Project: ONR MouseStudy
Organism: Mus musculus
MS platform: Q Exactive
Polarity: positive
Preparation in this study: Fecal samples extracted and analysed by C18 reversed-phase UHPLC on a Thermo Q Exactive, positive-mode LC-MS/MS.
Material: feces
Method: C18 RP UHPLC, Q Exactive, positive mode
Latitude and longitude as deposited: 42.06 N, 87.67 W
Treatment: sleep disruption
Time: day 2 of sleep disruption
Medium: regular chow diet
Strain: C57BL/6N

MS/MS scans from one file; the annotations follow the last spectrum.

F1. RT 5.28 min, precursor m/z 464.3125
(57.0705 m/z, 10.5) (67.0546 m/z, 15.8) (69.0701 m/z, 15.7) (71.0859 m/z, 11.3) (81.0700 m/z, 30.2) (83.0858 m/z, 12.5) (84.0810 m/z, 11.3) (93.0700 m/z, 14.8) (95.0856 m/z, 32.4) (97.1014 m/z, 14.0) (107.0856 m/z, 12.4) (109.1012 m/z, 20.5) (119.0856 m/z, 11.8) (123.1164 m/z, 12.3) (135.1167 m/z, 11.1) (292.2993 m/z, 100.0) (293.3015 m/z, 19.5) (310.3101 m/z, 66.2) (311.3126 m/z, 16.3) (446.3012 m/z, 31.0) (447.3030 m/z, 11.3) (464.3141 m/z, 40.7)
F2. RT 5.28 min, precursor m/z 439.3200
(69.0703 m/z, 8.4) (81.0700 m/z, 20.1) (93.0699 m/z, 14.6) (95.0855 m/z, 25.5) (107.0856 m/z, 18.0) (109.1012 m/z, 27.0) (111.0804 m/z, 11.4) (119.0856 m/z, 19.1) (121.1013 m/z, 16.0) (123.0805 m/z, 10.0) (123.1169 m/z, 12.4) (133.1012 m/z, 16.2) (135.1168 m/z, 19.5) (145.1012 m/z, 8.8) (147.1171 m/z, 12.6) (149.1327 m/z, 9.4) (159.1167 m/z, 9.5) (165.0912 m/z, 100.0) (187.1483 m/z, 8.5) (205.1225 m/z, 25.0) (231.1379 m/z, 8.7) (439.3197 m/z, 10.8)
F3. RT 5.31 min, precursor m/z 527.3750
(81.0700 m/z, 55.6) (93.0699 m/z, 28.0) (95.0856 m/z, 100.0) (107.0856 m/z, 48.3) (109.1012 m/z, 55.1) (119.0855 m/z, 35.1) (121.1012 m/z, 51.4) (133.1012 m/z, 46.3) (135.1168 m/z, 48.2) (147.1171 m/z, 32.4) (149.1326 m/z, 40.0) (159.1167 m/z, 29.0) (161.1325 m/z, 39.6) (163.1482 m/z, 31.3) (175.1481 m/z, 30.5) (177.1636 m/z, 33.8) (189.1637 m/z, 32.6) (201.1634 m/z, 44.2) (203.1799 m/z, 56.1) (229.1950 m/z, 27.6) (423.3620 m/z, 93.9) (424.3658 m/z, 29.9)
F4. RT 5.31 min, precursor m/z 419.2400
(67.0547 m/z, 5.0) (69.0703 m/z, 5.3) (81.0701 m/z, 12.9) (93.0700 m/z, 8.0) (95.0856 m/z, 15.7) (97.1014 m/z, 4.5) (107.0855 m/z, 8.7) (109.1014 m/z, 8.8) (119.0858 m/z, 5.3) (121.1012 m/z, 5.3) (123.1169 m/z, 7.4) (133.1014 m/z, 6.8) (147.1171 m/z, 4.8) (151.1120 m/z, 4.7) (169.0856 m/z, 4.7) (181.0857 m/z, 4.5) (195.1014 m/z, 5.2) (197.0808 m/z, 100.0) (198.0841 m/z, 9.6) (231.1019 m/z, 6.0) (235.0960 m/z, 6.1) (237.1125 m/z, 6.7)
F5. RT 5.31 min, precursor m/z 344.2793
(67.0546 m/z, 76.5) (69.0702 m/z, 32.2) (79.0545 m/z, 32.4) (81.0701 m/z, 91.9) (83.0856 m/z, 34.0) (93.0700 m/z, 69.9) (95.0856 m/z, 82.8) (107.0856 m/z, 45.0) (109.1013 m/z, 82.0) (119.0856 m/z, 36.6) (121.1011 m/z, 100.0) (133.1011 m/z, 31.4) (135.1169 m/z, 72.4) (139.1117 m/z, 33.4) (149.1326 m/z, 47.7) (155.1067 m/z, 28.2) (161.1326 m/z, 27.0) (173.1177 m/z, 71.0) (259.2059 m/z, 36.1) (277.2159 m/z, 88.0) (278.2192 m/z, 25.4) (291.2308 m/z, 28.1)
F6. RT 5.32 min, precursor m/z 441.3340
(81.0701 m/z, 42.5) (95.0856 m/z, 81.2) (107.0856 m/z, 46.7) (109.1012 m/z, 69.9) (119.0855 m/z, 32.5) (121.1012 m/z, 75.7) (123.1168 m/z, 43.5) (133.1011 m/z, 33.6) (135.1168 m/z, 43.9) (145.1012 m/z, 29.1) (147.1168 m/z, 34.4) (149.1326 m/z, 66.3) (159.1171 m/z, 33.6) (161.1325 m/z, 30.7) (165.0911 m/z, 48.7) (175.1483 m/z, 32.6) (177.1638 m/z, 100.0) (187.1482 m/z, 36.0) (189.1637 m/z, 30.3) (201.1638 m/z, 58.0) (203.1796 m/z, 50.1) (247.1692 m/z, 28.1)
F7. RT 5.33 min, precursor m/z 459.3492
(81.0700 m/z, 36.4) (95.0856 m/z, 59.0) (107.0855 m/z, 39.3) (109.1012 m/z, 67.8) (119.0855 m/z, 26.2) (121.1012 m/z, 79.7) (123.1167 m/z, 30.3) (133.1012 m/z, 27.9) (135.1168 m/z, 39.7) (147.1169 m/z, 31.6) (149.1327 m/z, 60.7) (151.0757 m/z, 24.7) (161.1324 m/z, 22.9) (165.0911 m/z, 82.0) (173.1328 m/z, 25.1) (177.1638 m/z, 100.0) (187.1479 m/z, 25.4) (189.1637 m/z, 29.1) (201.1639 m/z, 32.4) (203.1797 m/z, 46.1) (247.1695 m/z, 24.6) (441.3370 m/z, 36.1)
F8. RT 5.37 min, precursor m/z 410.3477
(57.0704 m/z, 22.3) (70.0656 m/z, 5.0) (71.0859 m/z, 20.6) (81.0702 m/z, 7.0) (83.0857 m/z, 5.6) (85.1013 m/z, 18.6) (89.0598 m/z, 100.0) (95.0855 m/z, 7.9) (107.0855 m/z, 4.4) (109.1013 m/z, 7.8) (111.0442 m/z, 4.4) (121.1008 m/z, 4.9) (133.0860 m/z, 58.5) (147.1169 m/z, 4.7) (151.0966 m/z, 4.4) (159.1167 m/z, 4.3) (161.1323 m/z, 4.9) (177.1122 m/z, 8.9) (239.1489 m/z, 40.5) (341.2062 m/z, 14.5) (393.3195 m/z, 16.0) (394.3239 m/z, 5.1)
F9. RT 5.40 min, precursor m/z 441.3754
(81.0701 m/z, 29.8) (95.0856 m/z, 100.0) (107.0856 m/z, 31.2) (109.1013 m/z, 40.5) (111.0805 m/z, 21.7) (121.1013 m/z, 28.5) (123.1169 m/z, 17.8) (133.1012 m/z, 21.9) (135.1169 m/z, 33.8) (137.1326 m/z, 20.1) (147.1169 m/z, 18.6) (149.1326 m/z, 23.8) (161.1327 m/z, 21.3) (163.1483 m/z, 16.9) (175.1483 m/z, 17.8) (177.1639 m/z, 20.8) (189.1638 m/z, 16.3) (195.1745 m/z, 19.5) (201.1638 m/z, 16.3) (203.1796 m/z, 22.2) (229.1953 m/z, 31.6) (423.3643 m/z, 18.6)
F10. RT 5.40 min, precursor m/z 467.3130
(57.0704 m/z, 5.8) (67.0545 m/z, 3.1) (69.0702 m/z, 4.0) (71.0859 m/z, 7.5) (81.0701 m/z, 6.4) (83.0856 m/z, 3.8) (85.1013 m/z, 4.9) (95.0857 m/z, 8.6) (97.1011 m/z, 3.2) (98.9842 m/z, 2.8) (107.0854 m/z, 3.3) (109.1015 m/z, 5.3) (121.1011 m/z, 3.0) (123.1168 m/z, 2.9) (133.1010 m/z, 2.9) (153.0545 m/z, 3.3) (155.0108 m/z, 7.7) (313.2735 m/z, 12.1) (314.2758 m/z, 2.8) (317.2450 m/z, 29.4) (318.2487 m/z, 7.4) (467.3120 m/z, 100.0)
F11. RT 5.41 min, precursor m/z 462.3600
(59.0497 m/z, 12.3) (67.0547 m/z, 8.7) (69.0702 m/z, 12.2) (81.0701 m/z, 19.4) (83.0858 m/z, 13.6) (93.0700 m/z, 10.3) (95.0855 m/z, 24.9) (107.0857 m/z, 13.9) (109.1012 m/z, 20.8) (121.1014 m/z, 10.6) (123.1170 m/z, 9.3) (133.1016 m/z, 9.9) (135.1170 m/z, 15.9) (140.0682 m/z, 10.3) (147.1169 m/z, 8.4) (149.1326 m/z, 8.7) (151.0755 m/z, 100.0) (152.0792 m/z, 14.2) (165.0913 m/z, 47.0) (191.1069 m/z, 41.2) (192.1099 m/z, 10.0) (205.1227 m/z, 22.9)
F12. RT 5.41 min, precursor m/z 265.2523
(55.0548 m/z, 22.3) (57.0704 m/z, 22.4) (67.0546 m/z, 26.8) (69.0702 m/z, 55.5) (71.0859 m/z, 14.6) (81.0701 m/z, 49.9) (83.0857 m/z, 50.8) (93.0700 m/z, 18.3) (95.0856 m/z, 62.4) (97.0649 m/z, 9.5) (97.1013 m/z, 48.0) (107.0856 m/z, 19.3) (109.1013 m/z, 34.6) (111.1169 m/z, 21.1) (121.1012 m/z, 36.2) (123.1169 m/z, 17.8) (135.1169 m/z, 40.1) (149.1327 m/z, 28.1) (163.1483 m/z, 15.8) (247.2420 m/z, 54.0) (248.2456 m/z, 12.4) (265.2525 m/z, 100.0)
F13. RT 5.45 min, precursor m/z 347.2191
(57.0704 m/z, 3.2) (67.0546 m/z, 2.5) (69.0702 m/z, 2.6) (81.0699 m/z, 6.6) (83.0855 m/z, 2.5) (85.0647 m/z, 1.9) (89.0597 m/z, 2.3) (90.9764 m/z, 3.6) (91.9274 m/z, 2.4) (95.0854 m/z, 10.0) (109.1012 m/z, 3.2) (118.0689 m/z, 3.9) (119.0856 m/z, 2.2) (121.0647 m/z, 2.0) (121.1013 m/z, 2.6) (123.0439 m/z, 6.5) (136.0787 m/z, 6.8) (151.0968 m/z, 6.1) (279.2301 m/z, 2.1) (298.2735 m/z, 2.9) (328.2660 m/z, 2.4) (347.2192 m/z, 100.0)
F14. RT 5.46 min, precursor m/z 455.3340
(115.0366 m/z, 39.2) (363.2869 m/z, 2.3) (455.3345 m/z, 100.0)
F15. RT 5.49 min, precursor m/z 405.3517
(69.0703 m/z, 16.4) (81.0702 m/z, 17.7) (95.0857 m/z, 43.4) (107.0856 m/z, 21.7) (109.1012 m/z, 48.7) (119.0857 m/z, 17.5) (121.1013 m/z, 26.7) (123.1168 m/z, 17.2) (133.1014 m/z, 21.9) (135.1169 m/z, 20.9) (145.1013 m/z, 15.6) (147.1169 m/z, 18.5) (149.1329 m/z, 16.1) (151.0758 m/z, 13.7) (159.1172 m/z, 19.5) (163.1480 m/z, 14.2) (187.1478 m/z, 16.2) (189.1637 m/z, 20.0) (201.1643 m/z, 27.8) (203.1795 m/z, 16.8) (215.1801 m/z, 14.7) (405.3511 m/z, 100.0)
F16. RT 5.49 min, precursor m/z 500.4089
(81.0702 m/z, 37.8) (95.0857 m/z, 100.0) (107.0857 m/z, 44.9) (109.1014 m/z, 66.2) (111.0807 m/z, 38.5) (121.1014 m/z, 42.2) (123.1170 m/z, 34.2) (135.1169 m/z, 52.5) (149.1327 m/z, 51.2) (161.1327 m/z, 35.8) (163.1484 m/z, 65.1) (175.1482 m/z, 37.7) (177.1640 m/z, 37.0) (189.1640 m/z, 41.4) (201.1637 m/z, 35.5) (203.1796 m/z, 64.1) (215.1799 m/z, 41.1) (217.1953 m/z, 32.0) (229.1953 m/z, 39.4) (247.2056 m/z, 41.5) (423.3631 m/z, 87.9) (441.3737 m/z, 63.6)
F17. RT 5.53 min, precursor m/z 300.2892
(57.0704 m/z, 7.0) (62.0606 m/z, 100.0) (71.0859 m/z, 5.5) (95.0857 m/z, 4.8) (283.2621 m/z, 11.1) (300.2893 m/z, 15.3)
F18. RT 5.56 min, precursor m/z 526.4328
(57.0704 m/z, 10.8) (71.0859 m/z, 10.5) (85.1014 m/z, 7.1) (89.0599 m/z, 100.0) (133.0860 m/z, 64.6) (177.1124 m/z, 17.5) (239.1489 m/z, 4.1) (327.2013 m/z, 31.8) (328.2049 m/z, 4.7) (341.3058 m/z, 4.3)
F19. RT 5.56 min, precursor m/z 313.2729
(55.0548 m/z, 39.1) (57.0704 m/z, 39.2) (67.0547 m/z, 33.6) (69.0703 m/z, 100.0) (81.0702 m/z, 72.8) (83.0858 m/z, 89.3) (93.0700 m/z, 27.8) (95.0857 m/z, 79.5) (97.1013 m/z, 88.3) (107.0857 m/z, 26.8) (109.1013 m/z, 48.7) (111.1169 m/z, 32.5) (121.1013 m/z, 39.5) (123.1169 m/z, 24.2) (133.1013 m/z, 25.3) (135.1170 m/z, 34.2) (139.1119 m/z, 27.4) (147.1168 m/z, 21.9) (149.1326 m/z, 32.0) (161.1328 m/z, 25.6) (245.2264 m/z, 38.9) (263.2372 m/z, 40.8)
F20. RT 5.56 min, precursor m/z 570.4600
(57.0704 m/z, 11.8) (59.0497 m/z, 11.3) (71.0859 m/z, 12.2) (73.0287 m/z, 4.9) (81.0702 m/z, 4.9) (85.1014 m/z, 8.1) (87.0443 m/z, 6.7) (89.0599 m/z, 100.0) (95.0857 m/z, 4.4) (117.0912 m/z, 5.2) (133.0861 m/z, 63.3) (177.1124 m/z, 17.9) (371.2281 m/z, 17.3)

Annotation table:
F1 (464.3125): Neutral losses: H2O (water) to 446.3012. Tentative: LPE O-18:2 (C23H46NO6P, [M+H]+). Class: ether lysophosphatidylethanolamine.
F2 (439.3200): Fragment formulas: 205.1225 C13H17O2+, 165.0912 C10H13O2+, 135.1168 C10H15+, 109.1012 C8H13+, 95.0855 C7H11+, 81.0700 C6H9+. The ion is C29H43O3+. Class: Prenol lipids. Estimated probability 1.00.
Possible structures (probability): CC(=CCCC(C)=CCCC1(C)CCc2c(C)c(O)c(C)c(C)c2O1)CCC=C(CO)CO as [M+H-H2O]+, p=0.15; CC(=CCCC(C)=CCCC1(C)CCc2c(C)c(O)c(C)c(C)c2O1)CCC=C1COC1 as [M+H]+, p=0.04; CC(=CCCC(C)=CCCC(C)(O)CCc1c(C)c(O)c(C)c(C)c1O)CCC=C1COC1 as [M+H-H2O]+, p=0.04; none of these, p=0.77
F3 (527.3750): The ion is C33H51O5+.
F4 (419.2400): The ion is C24H35O6+. Class: Prenol lipids.
F5 (344.2793): Ion C19H38NO4+, likely [M+NH4]+ of C19H34O4; structure open. Class: Fatty Acyls.
F6 (441.3340): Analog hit: Obeticholic acid | CCC1C(O)C2C3CCC(C(C)CCC(=O)O)C3(C)CCC2C2(C)CCC(O)CC12 | [M+H-2H2O]+ | delta +56.0262 | +C3H4O. Ion formula C29H45O3+. The link is tentative. Co-elutes with F7, which gives this ion as a fragment: possibly formed in the source.
F7 (459.3492): Peaks explained: 177.1638 C13H21+, 165.0911 C10H13O2+, 121.1012 C9H13+, 109.1012 C8H13+. Ion C29H47O4+, likely [M+H]+ of C29H46O4; structure open. Class: Prenol lipids. Estimated probability 0.95.
F8 (410.3477): Ion C21H48NO6+, likely [M+NH4]+ of C21H44O6; structure open. Class: Organooxygen compounds.
Possible structures for C21H44O6 [M+NH4]+ (probability): 2-[2-[2-[2-(2-undecoxyethoxy)ethoxy]ethoxy]ethoxy]ethanol, CCCCCCCCCCCOCCOCCOCCOCCOCCO, p=0.23; CCCCCCCCCC(C)OCCOCCOCCOCCOCCO, p=0.13; none of these, p=0.64
F9 (441.3754): Ion C30H49O2+, likely [M+H]+ of C30H48O2; structure open. Class: Prenol lipids.
Possible structures (probability): Soyaspongenol C, CC1(C)C=CC2(C)CCC3(C)C(=CCC4C5(C)CCC(O)C(C)(CO)C5CCC43C)C2C1 as [M+H]+, p=0.29; soyasapogenol B, CC1(C)CC(O)C2(C)CCC3(C)C(=CCC4C5(C)CCC(O)C(C)(CO)C5CCC43C)C2C1 as [M+H-H2O]+, p=0.08; CC1C(=O)CCC2C1(C)CCC1C2(C)CCC2(C)C3CC(C)(CO)CCC3(CO)CCC12C as [M+H-H2O]+, p=0.03; none of these, p=0.60
F10 (467.3130): Ion C28H44NaO4+, likely [M+Na]+ of C28H44O4; structure open. Class: Prenol lipids. This ion alone may not settle the call.
F11 (462.3600): Peaks explained: 191.1069 C12H15O2+, 165.0913 C10H13O2+, 151.0755 C9H11O2+, 95.0855 C7H11+. Ion C28H48NO4+, likely [M+NH4]+ of C28H44O4; structure open. Class: Prenol lipids. Estimated probability 0.94.
F12 (265.2523): The ion is C18H33O+. Class: Fatty Acyls.
F13 (347.2191): The ion is C19H32NaO4+. This ion alone may not settle the call. Estimated probability 0.97.
F14 (455.3340): Ion C24H48NaO6+, likely [M+Na]+ of C24H48O6; structure open.
F15 (405.3517): The ion is C30H45+.
Possible structures for C30H48O2 [M+H-2H2O]+ (probability): Ganodermadiol, CC(=CCCC(C)C1CCC2(C)C3=CCC4C(C)(CCC(O)C4(C)C)C3=CCC12C)CO, p=0.11; none of these, p=0.89
F16 (500.4089): Peaks explained: 423.3631 C30H47O+, 109.1014 C8H13+, 95.0857 C7H11+. Tentative composition C32H54NO3+. Estimated probability 0.76.
F17 (300.2892): [M+H]+ of Palmitoylethanolamide (C18H37NO2); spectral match. CCCCCCCCCCCCCCCC(=O)NCCO Shorthand NAE 16:0. Chain, branch and double-bond positions are not determined. Class: Carboximidic acids and derivatives.
F18 (526.4328): Ion C27H60NO8+, likely [M+NH4]+ of C27H56O8; structure open. Class: Organooxygen compounds.
Possible structures for C27H56O8 [M+NH4]+ (probability): CCCCCCCCCCCCCOCCOCCOCCOCCOCCOCCOCCO, p=0.19; CCCCCCCCCCCC(C)OCCOCCOCCOCCOCCOCCOCCO (in silico), p=0.10; none of these, p=0.71
F19 (313.2729): Peaks explained: 97.1013 C7H13+, 83.0858 C6H11+, 69.0703 C5H9+. The ion is C19H37O3+. Class: Fatty Acyls. Possibly formed in the source. Estimated probability 1.00.
F20 (570.4600): Ion C29H64NO9+, likely [M+NH4]+ of C29H60O9; structure open. Class: Organooxygen compounds.
Possible structures for C29H60O9 [M+NH4]+ (probability): CCCCCCCCCCCC(C)OCCOCCOCCOCCOCCOCCOCCOCCO, p=0.26; CCCCCCCCCCCCCOCCOCCOCCOCCOCCOCCOCCOCCO, p=0.14; CCCCCCCCCCC(CC)OCCOCCOCCOCCOCCOCCOCCOCCO (in silico), p=0.04; CCCCCCC(CCCCCC)OCCOCCOCCOCCOCCOCCOCCOCCO (in silico), p=0.03; none of these, p=0.53
